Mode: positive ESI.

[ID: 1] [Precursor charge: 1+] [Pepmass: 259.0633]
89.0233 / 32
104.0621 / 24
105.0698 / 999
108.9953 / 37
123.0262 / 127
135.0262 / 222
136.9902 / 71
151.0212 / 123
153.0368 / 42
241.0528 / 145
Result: Likely formula C11H14O5S ([M+H]+, ion C11H15O5S+). Class: Benzene and substituted derivatives. (p = 0.96). Retention 2.9 min.
Peak assignments: 105.0698: C8H9+; 123.0262: C7H7S+; 135.0262: C8H7S+; 136.9902: C3H5O4S+; 151.0212: C8H7OS+; 153.0368: C8H9OS+; 241.0528: C11H13O4S+ loss of H2O

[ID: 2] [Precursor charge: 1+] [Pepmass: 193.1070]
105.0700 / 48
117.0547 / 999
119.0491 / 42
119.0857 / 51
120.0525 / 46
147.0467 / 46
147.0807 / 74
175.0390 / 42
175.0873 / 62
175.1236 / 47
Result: Likely formula C8H16O5 ([M+H]+, ion C8H17O5+). (p = 0.91). Retention 2.8 min.
Ranked candidates for C8H16O5 [M+H]+: 2-(2-methoxyethoxy)ethyl 2-methoxyacetate, COCCOCCOC(=O)COC 8%; 2-(2-methoxyethoxy)ethyl 2-hydroxypropanoate, COCCOCCOC(=O)C(C)O 4%; something else 88%
Peak assignments: 117.0547: C5H9O3+ loss of C3H8O2

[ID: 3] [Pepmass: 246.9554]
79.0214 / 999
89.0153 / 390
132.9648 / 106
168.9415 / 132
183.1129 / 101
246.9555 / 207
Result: Unassigned. Retention 1.7 min.

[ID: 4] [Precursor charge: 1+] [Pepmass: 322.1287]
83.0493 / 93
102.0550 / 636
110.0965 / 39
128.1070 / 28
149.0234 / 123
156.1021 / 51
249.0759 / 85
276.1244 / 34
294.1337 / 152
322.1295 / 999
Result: Composition C16H20NO6+; not identified further. (p = 0.96). Retention 3.2 min.
Peak assignments: 83.0493: C5H7O+; 102.0550: C4H8NO2+; 110.0965: C7H12N+; 128.1070: C7H14NO+; 149.0234: C8H5O3+; 156.1021: C8H14NO2+; 249.0759: C13H13O5+ loss of C3H7NO; 294.1337: C15H20NO5+ loss of CO; 322.1295: precursor

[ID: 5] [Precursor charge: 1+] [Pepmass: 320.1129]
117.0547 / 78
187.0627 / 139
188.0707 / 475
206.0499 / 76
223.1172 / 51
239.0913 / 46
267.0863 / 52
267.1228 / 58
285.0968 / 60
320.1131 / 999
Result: Tentative composition C16H18NO6+. (p = 0.77). Retention 2.5 min.
Peak assignments: 117.0547: C5H9O3+; 187.0627: C11H9NO2+•; 188.0707: C11H10NO2+; 239.0913: C12H15O5+ loss of C4H3NO; 267.0863: C13H15O6+ loss of C3H3N; 320.1131: precursor

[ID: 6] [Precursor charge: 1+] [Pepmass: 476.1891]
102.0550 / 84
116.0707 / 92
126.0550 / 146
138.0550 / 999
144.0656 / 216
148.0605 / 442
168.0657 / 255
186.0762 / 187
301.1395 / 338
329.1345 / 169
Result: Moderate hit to (anNAM)-Ae, N(C(C)=O)C1C2OCC(O2)C(O)C1OC(C)C(=O)NC(C)C(=O)NC(CCC(=O)O)C(=O)O; C19H29N3O11 as [M+H]+. The formula is firmer than the structure. Belongs to Carboxylic acids and derivatives. Retention 2.6 min.
Peak assignments: 102.0550: C4H8NO2+; 116.0707: C5H10NO2+; 126.0550: C6H8NO2+; 138.0550: C7H8NO2+; 144.0656: C6H10NO3+; 148.0605: C5H10NO4+; 168.0657: C8H10NO3+; 186.0762: C8H12NO4+; 301.1395: C13H21N2O6+; 329.1345: C14H21N2O7+

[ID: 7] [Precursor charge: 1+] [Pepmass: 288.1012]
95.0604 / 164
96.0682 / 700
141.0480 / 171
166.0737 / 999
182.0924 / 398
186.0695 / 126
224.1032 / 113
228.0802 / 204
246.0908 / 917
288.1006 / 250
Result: Likely formula C11H17N3O4S ([M+H]+, ion C11H18N3O4S+). Class: Carboxylic acids and derivatives. (p = 0.88). Retention 1.6 min.
Peak assignments: 95.0604: C5H7N2+; 141.0480: C6H9N2S+; 166.0737: C8H10N2O2+•; 182.0924: C8H12N3O2+; 186.0695: C7H12N3OS+; 224.1032: C10H14N3O3+ loss of CH4OS; 228.0802: C9H14N3O2S+ loss of C2H4O2; 246.0908: C9H16N3O3S+ loss of C2H2O; 288.1006: precursor

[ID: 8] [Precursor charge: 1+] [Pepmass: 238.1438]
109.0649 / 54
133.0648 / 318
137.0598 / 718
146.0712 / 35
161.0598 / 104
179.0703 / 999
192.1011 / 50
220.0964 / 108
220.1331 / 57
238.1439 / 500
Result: Composition C13H20NO3+; not identified further. Class: Carboxylic acids and derivatives. (p = 1.00). Retention 2.7 min.
Peak assignments: 109.0649: C7H9O+; 133.0648: C9H9O+; 137.0598: C8H9O2+; 161.0598: C10H9O2+ loss of C3H11NO; 179.0703: C10H11O3+ loss of C3H9N; 192.1011: C11H14NO2+ loss of C2H6O; 220.1331: C13H18NO2+ loss of H2O; 238.1439: precursor

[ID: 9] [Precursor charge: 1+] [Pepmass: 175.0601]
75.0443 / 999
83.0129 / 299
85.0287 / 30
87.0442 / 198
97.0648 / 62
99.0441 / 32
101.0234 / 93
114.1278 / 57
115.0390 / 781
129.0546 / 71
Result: Composition C7H11O5+; not identified further. (p = 1.00). Retention 1.9 min.
Peak assignments: 75.0443: C3H7O2+; 83.0129: C4H3O2+ loss of C3H8O3; 87.0442: C4H7O2+ loss of C3H4O3; 97.0648: C6H9O+ loss of CH2O4; 101.0234: C4H5O3+ loss of C3H6O2; 115.0390: C5H7O3+ loss of C2H4O2; 129.0546: C6H9O3+ loss of CH2O2

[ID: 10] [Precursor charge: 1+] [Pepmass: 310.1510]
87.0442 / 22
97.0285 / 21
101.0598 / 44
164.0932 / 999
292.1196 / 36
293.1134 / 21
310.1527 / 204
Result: Composition C13H20N5O4+; not identified further. (p = 0.99). Retention 3.1 min.
Peak assignments: 101.0598: C5H9O2+; 164.0932: C7H10N5+; 310.1527: precursor

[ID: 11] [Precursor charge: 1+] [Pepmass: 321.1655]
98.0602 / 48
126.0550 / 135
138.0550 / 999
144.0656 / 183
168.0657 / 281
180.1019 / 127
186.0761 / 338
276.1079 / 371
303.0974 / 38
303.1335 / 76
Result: Composition C13H25N2O7+; not identified further. Class: Organooxygen compounds. (p = 1.00). Retention 1.4 min.
Peak assignments: 98.0602: C5H8NO+; 126.0550: C6H8NO2+; 138.0550: C7H8NO2+; 144.0656: C6H10NO3+; 168.0657: C8H10NO3+; 180.1019: C10H14NO2+; 186.0761: C8H12NO4+; 276.1079: C11H18NO7+ loss of C2H7N

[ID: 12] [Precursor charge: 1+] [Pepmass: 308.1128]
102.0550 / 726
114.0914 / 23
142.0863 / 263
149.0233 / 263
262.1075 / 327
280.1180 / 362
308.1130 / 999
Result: Composition C15H18NO6+; not identified further. (p = 0.99). Retention 2.7 min.
Peak assignments: 102.0550: C4H8NO2+; 142.0863: C7H12NO2+; 149.0233: C8H5O3+; 262.1075: C14H16NO4+ loss of CH2O2; 280.1180: C14H18NO5+ loss of CO; 308.1130: precursor

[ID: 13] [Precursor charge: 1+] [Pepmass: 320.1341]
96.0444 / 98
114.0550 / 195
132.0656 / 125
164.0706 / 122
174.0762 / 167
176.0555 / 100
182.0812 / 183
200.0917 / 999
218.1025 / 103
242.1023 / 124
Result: Composition C13H22NO8+; not identified further. (p = 0.98). Retention 3.2 min.
Peak assignments: 96.0444: C5H6NO+; 114.0550: C5H8NO2+; 132.0656: C5H10NO3+; 164.0706: C9H10NO2+; 174.0762: C7H12NO4+; 176.0555: C6H10NO5+; 182.0812: C9H12NO3+; 200.0917: C9H14NO4+; 218.1025: C9H16NO5+; 242.1023: C11H16NO5+ loss of C2H6O3

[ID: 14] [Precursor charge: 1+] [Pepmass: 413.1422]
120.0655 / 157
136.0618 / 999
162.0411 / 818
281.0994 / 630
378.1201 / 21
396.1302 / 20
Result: Level 2: N6-Threonylcarbamoyladenosine | C15H20N6O8 | [M+H]+ | CC(O)C(NC(=O)Nc1ncnc2c1ncn2C1OC(CO)C(O)C1O)C(=O)O. Class: Nucleosides, nucleotides, and analogues / Purine nucleosides. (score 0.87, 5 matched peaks). Retention 3.0 min.
Peak assignments: 120.0655: C4H10NO3+; 136.0618: C5H6N5+ protonated adenine; 162.0411: C6H4N5O+; 281.0994: C10H13N6O4+

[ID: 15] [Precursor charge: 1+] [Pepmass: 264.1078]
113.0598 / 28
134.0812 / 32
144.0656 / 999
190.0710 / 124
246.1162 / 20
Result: Tentative composition C10H18NO7+. (p = 0.81). Retention 1.3 min.
Peak assignments: 144.0656: C6H10NO3+; 190.0710: C7H12NO5+ loss of C3H6O2

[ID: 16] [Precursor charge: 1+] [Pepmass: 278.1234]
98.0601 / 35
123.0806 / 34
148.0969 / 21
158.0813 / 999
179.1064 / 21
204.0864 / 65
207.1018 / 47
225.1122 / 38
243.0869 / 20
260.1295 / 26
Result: Likely formula C11H19NO7 ([M+H]+, ion C11H20NO7+). Class: Carboxylic acids and derivatives. (p = 0.95). Retention 2.4 min.
Peak assignments: 158.0813: C7H12NO3+; 204.0864: C8H14NO5+ loss of C3H6O2

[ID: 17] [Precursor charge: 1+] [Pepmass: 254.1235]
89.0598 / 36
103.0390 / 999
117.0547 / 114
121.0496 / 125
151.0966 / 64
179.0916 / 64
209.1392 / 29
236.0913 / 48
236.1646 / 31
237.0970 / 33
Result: Likely formula C9H16O7 ([M+NH4]+, ion C9H20NO7+). Class: Carboxylic acids and derivatives. (p = 0.99). Retention 2.8 min.
Peak assignments: 103.0390: C4H7O3+; 117.0547: C5H9O3+; 121.0496: C4H9O4+; 151.0966: C6H15O4+; 179.0916: C7H15O5+ loss of C2H5NO2

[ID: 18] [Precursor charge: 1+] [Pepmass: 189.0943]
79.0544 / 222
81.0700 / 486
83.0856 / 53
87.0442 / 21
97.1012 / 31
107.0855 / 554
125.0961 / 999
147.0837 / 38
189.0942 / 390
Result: Composition C9H17O2S+; not identified further. (p = 0.93). Retention 2.5 min.
Peak assignments: 79.0544: C6H7+; 81.0700: C6H9+; 83.0856: C6H11+; 107.0855: C8H11+ loss of CH6O2S; 125.0961: C8H13O+ loss of CH4OS; 189.0942: precursor

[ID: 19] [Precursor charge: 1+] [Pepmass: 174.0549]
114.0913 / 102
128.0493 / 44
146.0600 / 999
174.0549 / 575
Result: Likely formula C10H7NO2 ([M+H]+, ion C10H8NO2+). (p = 0.94). Retention 2.9 min.
Ranked candidates for C10H7NO2 [M+H]+: 2-quinolinecarboxylic acid, O=C(O)c1ccc2ccccc2n1 26%; something else 74%
Peak assignments: 128.0493: C9H6N+ loss of CH2O2; 146.0600: C9H8NO+ loss of CO; 174.0549: precursor

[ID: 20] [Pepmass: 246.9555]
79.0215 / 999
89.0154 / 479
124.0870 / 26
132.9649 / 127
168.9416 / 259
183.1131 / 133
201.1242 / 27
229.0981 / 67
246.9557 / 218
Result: Unknown. Retention 1.9 min.

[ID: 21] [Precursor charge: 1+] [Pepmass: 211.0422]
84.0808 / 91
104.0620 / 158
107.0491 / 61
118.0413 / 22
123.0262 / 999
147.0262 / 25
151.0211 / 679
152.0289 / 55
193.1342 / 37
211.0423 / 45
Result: Composition C10H11O3S+; not identified further. (p = 0.99). Retention 2.9 min.
Peak assignments: 104.0620: C8H8+•; 107.0491: C7H7O+; 123.0262: C7H7S+ loss of C3H4O3; 151.0211: C8H7OS+ loss of C2H4O2; 211.0423: precursor

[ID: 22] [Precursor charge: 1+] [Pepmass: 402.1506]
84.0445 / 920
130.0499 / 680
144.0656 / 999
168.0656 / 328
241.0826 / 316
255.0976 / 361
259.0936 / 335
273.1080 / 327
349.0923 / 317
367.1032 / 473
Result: Composition C16H24N3O9+; not identified further. Class: Carboxylic acids and derivatives. (p = 0.97). Retention 2.4 min.
Peak assignments: 84.0445: C4H6NO+; 130.0499: C5H8NO3+; 144.0656: C6H10NO3+; 168.0656: C8H10NO3+; 241.0826: C10H13N2O5+; 255.0976: C11H15N2O5+; 273.1080: C11H17N2O6+

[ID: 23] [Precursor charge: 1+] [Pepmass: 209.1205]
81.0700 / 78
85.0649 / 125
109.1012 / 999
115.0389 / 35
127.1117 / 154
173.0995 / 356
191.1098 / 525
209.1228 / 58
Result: Likely formula C9H20O3S ([M+H]+, ion C9H21O3S+). (p = 0.95). Retention 2.5 min.
Peak assignments: 81.0700: C6H9+; 85.0649: C5H9O+; 109.1012: C8H13+; 127.1117: C8H15O+ loss of CH6O2S; 173.0995: C9H17OS+ loss of 2 H2O; 191.1098: C9H19O2S+ loss of H2O; 209.1228: precursor

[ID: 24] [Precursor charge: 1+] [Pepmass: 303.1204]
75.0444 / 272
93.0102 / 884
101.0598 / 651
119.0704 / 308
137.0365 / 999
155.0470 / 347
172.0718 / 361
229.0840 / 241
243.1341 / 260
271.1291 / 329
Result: Composition C15H20NaO5+; not identified further. This ion alone may not settle the call. (p = 0.94). Retention 2.8 min.
Peak assignments: 75.0444: C3H7O2+; 101.0598: C5H9O2+; 119.0704: C5H11O3+; 155.0470: C9H8NaO+; 229.0840: C12H14NaO3+ loss of C3H6O2

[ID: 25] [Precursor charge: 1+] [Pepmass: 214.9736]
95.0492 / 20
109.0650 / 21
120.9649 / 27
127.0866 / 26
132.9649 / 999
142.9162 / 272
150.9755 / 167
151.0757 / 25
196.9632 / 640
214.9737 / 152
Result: Unknown. Retention 1.9 min.

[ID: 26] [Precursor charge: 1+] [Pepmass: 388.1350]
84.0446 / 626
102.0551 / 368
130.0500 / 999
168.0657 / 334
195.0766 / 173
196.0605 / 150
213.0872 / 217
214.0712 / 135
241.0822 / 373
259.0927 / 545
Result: Composition C15H22N3O9+; not identified further. Class: Carboxylic acids and derivatives. (p = 0.93). Retention 1.4 min.
Peak assignments: 84.0446: C4H6NO+; 102.0551: C4H8NO2+; 130.0500: C5H8NO3+; 168.0657: C8H10NO3+; 195.0766: C9H11N2O3+; 196.0605: C9H10NO4+; 213.0872: C9H13N2O4+; 214.0712: C9H12NO5+; 241.0822: C10H13N2O5+; 259.0927: C10H15N2O6+

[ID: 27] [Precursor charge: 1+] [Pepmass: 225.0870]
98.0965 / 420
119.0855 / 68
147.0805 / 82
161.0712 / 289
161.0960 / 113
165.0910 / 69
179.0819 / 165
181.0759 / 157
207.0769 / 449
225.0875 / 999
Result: Likely formula C10H12N2O4 ([M+H]+, ion C10H13N2O4+). (p = 0.84). Retention 3.1 min.
Ranked candidates for C10H12N2O4 [M+H]+: 3-[5-(2-carboxyethyl)pyrazin-2-yl]propanoic acid, O=C(O)CCc1cnc(CCC(=O)O)cn1 18%; something else 82%
Peak assignments: 119.0855: C9H11+; 161.0712: C9H9N2O+ loss of CH2O2 + H2O; 179.0819: C9H11N2O2+ loss of CH2O2; 207.0769: C10H11N2O3+ loss of H2O; 225.0875: precursor

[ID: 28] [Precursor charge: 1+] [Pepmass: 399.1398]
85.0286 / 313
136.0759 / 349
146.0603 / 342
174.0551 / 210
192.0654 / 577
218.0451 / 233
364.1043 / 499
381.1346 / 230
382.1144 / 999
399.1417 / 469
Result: Likely formula C17H22N2O9 ([M+H]+, ion C17H23N2O9+). Class: Organooxygen compounds. (p = 0.97). Retention 1.4 min.
Peak assignments: 85.0286: C4H5O2+; 136.0759: C8H10NO+; 146.0603: C9H8NO+; 174.0551: C10H8NO2+; 192.0654: C10H10NO3+; 218.0451: C11H8NO4+; 382.1144: C17H20NO9+ loss of NH3; 399.1417: precursor

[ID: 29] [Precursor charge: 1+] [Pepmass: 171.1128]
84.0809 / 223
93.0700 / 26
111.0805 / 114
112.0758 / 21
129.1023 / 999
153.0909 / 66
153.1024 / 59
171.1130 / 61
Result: Composition C8H15N2O2+; not identified further. Class: Carboxylic acids and derivatives. (p = 1.00). Retention 2.1 min.
Peak assignments: 84.0809: C5H10N+ loss of C3H5NO2; 111.0805: C7H11O+ loss of CH4N2O; 129.1023: C6H13N2O+ loss of C2H2O; 153.1024: C8H13N2O+ loss of H2O; 171.1130: precursor

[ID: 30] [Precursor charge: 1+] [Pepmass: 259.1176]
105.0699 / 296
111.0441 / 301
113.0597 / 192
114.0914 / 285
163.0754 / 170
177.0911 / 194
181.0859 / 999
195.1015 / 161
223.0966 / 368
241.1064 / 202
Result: Likely formula C12H18O6 ([M+H]+, ion C12H19O6+). (p = 0.92). Retention 3.0 min.
Peak assignments: 105.0699: C8H9+; 111.0441: C6H7O2+; 113.0597: C6H9O2+; 163.0754: C10H11O2+ loss of C2H8O4; 177.0911: C11H13O2+ loss of CH6O4; 181.0859: C10H13O3+ loss of C2H6O3; 195.1015: C11H15O3+ loss of CH2O2 + H2O; 223.0966: C12H15O4+ loss of 2 H2O; 241.1064: C12H17O5+ loss of H2O

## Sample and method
Source given for the study: environmental samples
Mass spectrometer: Q Exactive
Study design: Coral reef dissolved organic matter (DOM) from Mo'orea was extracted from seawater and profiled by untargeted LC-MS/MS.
Material: seawater DOM (PPL extract)
Setting: coral reef, Mo'orea
Method: Q Exactive LC-MS/MS, PPL extract
Dataset: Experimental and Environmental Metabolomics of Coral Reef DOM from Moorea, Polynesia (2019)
